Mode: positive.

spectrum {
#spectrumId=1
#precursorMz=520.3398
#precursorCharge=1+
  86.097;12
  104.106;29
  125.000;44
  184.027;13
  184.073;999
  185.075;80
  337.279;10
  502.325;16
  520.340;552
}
[M+H]+ of LPC 18:2, C26H50NO7P (rule-based lipid annotation). It comes off at 241 s.
Assigned peaks: m/z 520.340 precursor; m/z 184.073 C5H15NO4P+; m/z 125.000 C2H6O4P+

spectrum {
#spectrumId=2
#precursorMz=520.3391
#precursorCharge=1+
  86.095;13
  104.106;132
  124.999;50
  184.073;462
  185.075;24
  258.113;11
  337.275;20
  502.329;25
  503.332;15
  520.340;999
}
Level 3: LPC 18:2 | C26H50NO7P | [M+H]+. Double-bond position and branching are not determined. It comes off at 252 s.
Assigned peaks: m/z 520.340 precursor; m/z 502.329 C26H49NO6P+; m/z 337.275 C21H37O3+; m/z 184.073 C5H15NO4P+; m/z 124.999 C2H6O4P+; m/z 104.106 C5H14NO+

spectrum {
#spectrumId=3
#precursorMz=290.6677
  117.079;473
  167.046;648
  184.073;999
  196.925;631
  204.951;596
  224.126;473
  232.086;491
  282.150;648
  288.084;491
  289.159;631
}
Not annotated. It comes off at 327 s.

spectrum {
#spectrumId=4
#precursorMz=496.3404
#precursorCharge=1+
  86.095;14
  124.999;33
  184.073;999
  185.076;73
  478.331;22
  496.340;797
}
Composition C24H51NO7P+; not identified further. Likely class: Glycerophospholipids. (p = 0.99). It comes off at 258 s.
Assigned peaks: m/z 496.340 precursor; m/z 184.073 C5H15NO4P+

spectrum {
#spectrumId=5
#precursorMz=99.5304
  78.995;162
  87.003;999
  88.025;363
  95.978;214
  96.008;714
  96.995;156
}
Unassigned. It comes off at 254 s.

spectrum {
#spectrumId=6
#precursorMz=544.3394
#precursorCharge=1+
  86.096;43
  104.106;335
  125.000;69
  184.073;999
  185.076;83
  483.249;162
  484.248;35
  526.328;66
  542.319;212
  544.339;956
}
Fragments are those of a lysophosphatidylcholine. Mass fits LPC 20:4, C28H50NO7P, as [M+H]+. It comes off at 250 s.
Assigned peaks: m/z 544.339 precursor; m/z 526.328 C28H49NO6P+; m/z 184.073 C5H15NO4P+; m/z 125.000 C2H6O4P+; m/z 104.106 C5H14NO+; m/z 86.096 C5H12N+

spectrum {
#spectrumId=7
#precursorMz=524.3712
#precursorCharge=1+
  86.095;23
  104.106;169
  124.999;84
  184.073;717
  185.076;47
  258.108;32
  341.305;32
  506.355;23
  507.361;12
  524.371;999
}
LPC 18:0, C26H54NO7P, [M+H]+; lysophosphatidylcholine by its class-specific fragments. It comes off at 334 s.
Assigned peaks: m/z 524.371 precursor; m/z 341.305 C21H41O3+; m/z 258.108 C8H21NO6P+; m/z 184.073 C5H15NO4P+; m/z 124.999 C2H6O4P+; m/z 104.106 C5H14NO+

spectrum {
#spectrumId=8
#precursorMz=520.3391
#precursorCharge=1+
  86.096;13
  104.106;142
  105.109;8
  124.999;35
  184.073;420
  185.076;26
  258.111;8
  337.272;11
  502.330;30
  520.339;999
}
Lipid: LPC 18:2 (C26H50NO7P, [M+H]+). The chain is known only by its carbons and double bonds. It comes off at 251 s.
Assigned peaks: m/z 520.339 precursor; m/z 502.330 C26H49NO6P+; m/z 184.073 C5H15NO4P+; m/z 124.999 C2H6O4P+; m/z 104.106 C5H14NO+

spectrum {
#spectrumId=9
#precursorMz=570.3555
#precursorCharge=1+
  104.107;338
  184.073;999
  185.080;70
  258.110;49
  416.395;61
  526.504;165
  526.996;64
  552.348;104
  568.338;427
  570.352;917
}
Fragments are those of a lysophosphatidylcholine. Mass fits LPC 22:5, C30H52NO7P, as [M+H]+. Double-bond position and branching are not determined. It comes off at 263 s.
Assigned peaks: m/z 570.352 precursor; m/z 552.348 C30H51NO6P+; m/z 185.080 C9H13O4+; m/z 184.073 C5H15NO4P+; m/z 104.107 C5H14NO+

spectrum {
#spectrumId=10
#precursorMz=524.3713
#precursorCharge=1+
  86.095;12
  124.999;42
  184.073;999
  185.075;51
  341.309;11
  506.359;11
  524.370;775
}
Composition C26H55NO7P+; not identified further. (p = 1.00). It comes off at 314 s.
Assigned peaks: m/z 524.370 precursor; m/z 184.073 C5H15NO4P+; m/z 124.999 C2H6O4P+

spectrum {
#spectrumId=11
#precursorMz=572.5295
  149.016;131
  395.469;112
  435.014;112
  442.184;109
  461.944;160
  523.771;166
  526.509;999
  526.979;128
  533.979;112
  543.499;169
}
Unknown. It comes off at 178 s.

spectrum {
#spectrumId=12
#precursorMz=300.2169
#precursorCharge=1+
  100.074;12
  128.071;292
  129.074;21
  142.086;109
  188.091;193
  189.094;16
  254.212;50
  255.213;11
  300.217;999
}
Ion C16H30NO4+, likely [M+H]+ of C16H29NO4; structure open. (p = 0.99). It comes off at 166 s.
Candidates for C16H29NO4 [M+H]+, with the chance of each: 4-(2-ethylhexoxy)-4-oxo-2-pyrrolidin-1-ylbutanoic acid, CCCCC(CC)COC(=O)CC(C(=O)O)N1CCCC1, p=0.22; CCCCC(CC)COC(=O)CCN1CCCC1C(=O)O (in silico), p=0.08; none of these, p=0.70
Assigned peaks: m/z 300.217 precursor; m/z 254.212 C15H28NO2+; m/z 188.091 C8H14NO4+; m/z 142.086 C7H12NO2+; m/z 128.071 C6H10NO2+; m/z 100.074 C5H10NO+

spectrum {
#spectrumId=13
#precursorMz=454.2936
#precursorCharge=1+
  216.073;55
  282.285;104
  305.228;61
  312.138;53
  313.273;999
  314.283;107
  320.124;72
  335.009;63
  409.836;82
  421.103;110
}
[M+H]+ of LPE 16:0, C21H44NO7P (rule-based lipid annotation). It comes off at 254 s.
Assigned peaks: m/z 313.273 C19H37O3+

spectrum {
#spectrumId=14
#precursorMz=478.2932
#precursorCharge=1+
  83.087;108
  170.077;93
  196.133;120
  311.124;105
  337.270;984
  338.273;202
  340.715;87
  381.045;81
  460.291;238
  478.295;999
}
lysophosphatidylethanolamine; LPE 18:2; C23H44NO7P; [M+H]+. It comes off at 248 s.
Assigned peaks: m/z 478.295 precursor; m/z 311.124 C12H24O7P+; m/z 196.133 C11H18NO2+

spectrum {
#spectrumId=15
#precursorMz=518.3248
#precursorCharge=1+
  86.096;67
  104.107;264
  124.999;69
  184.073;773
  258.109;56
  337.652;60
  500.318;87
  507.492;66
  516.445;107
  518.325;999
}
lysophosphatidylcholine; LPC 18:3; C26H48NO7P; [M+H]+. It comes off at 231 s.
Assigned peaks: m/z 518.325 precursor; m/z 258.109 C8H21NO6P+; m/z 184.073 C5H15NO4P+; m/z 124.999 C2H6O4P+; m/z 104.107 C5H14NO+; m/z 86.096 C5H12N+

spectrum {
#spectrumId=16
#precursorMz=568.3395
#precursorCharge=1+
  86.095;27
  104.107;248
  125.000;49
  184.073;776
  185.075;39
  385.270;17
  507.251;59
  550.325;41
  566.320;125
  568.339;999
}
Lipid: LPC 22:6 (C30H50NO7P, [M+H]+). It comes off at 252 s.
Assigned peaks: m/z 568.339 precursor; m/z 550.325 C30H49NO6P+; m/z 184.073 C5H15NO4P+; m/z 125.000 C2H6O4P+; m/z 104.107 C5H14NO+

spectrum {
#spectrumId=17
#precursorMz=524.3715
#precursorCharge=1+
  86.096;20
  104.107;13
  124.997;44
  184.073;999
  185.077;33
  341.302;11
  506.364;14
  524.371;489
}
Composition C26H55NO7P+; not identified further. Likely class: Glycerophospholipids. (p = 1.00). It comes off at 316 s.
Assigned peaks: m/z 524.371 precursor; m/z 184.073 C5H15NO4P+

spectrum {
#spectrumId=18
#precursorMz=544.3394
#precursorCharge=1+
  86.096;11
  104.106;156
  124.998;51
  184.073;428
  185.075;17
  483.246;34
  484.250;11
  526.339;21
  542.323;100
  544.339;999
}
LPC 20:4, C28H50NO7P, [M+H]+; lysophosphatidylcholine by its class-specific fragments. The chain is known only by its carbons and double bonds. It comes off at 253 s.
Assigned peaks: m/z 544.339 precursor; m/z 184.073 C5H15NO4P+; m/z 104.106 C5H14NO+

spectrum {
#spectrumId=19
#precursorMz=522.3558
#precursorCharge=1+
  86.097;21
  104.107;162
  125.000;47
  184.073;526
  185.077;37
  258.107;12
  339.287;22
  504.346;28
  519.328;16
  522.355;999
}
Level 3: LPC 18:1 | C26H52NO7P | [M+H]+. It comes off at 281 s.
Assigned peaks: m/z 522.355 precursor; m/z 504.346 C26H51NO6P+; m/z 339.287 C21H39O3+; m/z 184.073 C5H15NO4P+; m/z 125.000 C2H6O4P+; m/z 104.107 C5H14NO+; m/z 86.097 C5H12N+

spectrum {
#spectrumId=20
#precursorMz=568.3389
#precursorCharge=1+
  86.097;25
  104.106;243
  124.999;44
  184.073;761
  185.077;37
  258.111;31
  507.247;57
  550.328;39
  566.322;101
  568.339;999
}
lysophosphatidylcholine; LPC 22:6; C30H50NO7P; [M+H]+. It comes off at 250 s.
Assigned peaks: m/z 568.339 precursor; m/z 550.328 C30H49NO6P+; m/z 184.073 C5H15NO4P+; m/z 124.999 C2H6O4P+; m/z 104.106 C5H14NO+

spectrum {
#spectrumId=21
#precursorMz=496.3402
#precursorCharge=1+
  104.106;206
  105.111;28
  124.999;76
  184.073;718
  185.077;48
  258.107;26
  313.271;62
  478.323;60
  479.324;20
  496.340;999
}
Lipid: LPC 16:0 (C24H50NO7P, [M+H]+). It comes off at 280 s.
Assigned peaks: m/z 496.340 precursor; m/z 313.271 C19H37O3+; m/z 184.073 C5H15NO4P+; m/z 124.999 C2H6O4P+; m/z 104.106 C5H14NO+

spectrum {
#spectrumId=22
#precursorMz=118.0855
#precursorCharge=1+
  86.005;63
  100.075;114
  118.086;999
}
Composition C5H12NO2+; not identified further. (p = 0.96). It comes off at 301 s.
Assigned peaks: m/z 118.086 precursor; m/z 100.075 C5H10NO+

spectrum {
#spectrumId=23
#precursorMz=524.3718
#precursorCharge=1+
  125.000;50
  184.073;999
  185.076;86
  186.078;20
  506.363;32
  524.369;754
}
Composition C26H55NO7P+; not identified further. Likely class: Glycerophospholipids. (p = 1.00). It comes off at 313 s.
Assigned peaks: m/z 524.369 precursor; m/z 184.073 C5H15NO4P+; m/z 125.000 C2H6O4P+

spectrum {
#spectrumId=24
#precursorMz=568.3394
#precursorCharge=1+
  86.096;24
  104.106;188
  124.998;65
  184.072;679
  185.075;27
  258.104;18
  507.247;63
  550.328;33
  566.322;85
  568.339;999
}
Fragments are those of a lysophosphatidylcholine. Mass fits LPC 22:6, C30H50NO7P, as [M+H]+. It comes off at 253 s.
Assigned peaks: m/z 568.339 precursor; m/z 550.328 C30H49NO6P+; m/z 184.072 C5H15NO4P+; m/z 124.998 C2H6O4P+; m/z 104.106 C5H14NO+

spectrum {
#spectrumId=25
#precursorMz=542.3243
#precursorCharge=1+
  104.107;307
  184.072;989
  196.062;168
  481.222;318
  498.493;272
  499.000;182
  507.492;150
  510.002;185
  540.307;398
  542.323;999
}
lysophosphatidylcholine; LPC 20:5; C28H48NO7P; [M+H]+. It comes off at 231 s.
Assigned peaks: m/z 542.323 precursor; m/z 184.072 C5H15NO4P+; m/z 104.107 C5H14NO+

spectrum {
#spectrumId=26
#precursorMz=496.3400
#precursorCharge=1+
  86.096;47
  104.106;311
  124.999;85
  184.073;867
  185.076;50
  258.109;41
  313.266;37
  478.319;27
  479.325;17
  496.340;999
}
[M+H]+ of LPC 16:0, C24H50NO7P (rule-based lipid annotation). The spectrum gives chain length, not branching or attachment site. It comes off at 279 s.
Assigned peaks: m/z 496.340 precursor; m/z 258.109 C8H21NO6P+; m/z 184.073 C5H15NO4P+; m/z 124.999 C2H6O4P+; m/z 104.106 C5H14NO+; m/z 86.096 C5H12N+

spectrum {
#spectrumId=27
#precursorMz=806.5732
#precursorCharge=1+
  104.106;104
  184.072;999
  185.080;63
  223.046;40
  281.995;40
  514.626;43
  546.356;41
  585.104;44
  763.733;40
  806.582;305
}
[M+H]+ of PC 38:6, C46H80NO8P (rule-based lipid annotation). It comes off at 335 s.
Assigned peaks: m/z 546.356 C28H53NO7P+; m/z 185.080 C9H13O4+; m/z 184.072 C5H15NO4P+; m/z 104.106 C5H14NO+

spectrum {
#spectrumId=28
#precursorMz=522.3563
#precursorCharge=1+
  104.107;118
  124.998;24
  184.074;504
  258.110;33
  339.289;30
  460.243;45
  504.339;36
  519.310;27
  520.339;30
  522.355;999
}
Lipid: LPC 18:1 (C26H52NO7P, [M+H]+). It comes off at 279 s.
Assigned peaks: m/z 522.355 precursor; m/z 339.289 C21H39O3+; m/z 258.110 C8H21NO6P+; m/z 104.107 C5H14NO+

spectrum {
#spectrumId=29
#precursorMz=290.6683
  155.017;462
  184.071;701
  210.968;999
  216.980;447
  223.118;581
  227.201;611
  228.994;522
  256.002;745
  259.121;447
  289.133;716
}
No confident match or formula. It comes off at 325 s.

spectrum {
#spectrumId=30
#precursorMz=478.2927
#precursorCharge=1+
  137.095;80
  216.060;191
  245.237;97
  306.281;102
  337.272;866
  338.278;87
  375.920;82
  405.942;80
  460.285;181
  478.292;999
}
Lipid: LPE 18:2 (C23H44NO7P, [M+H]+). It comes off at 246 s.
Assigned peaks: m/z 478.292 precursor; m/z 460.285 C23H43NO6P+; m/z 337.272 C21H37O3+; m/z 137.095 C9H13O+

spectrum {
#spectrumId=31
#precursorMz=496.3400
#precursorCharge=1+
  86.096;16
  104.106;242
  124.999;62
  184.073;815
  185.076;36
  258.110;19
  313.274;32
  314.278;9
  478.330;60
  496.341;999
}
LPC 16:0, C24H50NO7P, [M+H]+; lysophosphatidylcholine by its class-specific fragments. It comes off at 274 s.
Assigned peaks: m/z 496.341 precursor; m/z 478.330 C24H49NO6P+; m/z 184.073 C5H15NO4P+; m/z 124.999 C2H6O4P+; m/z 104.106 C5H14NO+

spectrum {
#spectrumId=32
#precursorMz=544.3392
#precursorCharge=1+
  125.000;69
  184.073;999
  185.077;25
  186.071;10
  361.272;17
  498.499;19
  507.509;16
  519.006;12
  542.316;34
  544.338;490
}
Ion C28H51NO7P+, likely [M+H]+ of C28H50NO7P; structure open. Likely class: Glycerophospholipids. (p = 0.96). It comes off at 244 s.
Assigned peaks: m/z 544.338 precursor; m/z 184.073 C5H15NO4P+; m/z 125.000 C2H6O4P+

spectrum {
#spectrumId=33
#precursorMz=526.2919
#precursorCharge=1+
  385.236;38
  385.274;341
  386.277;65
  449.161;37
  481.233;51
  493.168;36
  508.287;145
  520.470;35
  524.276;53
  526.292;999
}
Lipid: LPE 22:6 (C27H44NO7P, [M+H]+). It comes off at 246 s.
Assigned peaks: m/z 526.292 precursor; m/z 481.233 C25H38O7P+; m/z 385.274 C25H37O3+

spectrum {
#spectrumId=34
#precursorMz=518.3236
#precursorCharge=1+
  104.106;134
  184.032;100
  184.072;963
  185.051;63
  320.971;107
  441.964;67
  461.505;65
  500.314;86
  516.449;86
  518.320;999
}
lysophosphatidylcholine; LPC 18:3; C26H48NO7P; [M+H]+. It comes off at 232 s.
Assigned peaks: m/z 518.320 precursor; m/z 500.314 C26H47NO6P+; m/z 184.072 C5H15NO4P+; m/z 104.106 C5H14NO+

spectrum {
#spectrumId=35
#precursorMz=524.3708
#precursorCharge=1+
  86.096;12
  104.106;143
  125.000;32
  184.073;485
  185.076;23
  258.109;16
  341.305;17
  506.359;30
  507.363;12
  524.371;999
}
[M+H]+ of LPC 18:0, C26H54NO7P (rule-based lipid annotation). It comes off at 326 s.
Assigned peaks: m/z 524.371 precursor; m/z 506.359 C26H53NO6P+; m/z 184.073 C5H15NO4P+; m/z 125.000 C2H6O4P+; m/z 104.106 C5H14NO+

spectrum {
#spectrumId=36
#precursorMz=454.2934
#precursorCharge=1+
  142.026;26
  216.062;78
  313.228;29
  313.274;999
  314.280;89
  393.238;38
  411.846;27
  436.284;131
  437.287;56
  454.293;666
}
Lipid: LPE 16:0 (C21H44NO7P, [M+H]+). It comes off at 262 s.
Assigned peaks: m/z 454.293 precursor; m/z 436.284 C21H43NO6P+; m/z 313.274 C19H37O3+; m/z 216.062 C5H15NO6P+

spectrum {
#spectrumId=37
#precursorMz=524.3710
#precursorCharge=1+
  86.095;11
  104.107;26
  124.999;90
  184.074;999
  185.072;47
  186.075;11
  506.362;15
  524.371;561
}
LPC 18:0, C26H54NO7P, [M+H]+; lysophosphatidylcholine by its class-specific fragments. It comes off at 316 s.
Assigned peaks: m/z 524.371 precursor; m/z 184.074 C5H15NO4P+; m/z 124.999 C2H6O4P+

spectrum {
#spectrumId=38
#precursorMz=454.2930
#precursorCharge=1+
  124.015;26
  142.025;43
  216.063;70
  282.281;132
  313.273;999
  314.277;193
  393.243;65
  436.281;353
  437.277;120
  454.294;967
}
[M+H]+ of LPE 16:0, C21H44NO7P (rule-based lipid annotation). It comes off at 264 s.
Assigned peaks: m/z 454.294 precursor; m/z 436.281 C21H43NO6P+; m/z 393.243 C19H38O6P+; m/z 313.273 C19H37O3+; m/z 282.281 C18H36NO+; m/z 216.063 C5H15NO6P+

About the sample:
Organism or sample type: Mus musculus
Instrument: maXis
Dataset: CalTech murine model autism study
Repository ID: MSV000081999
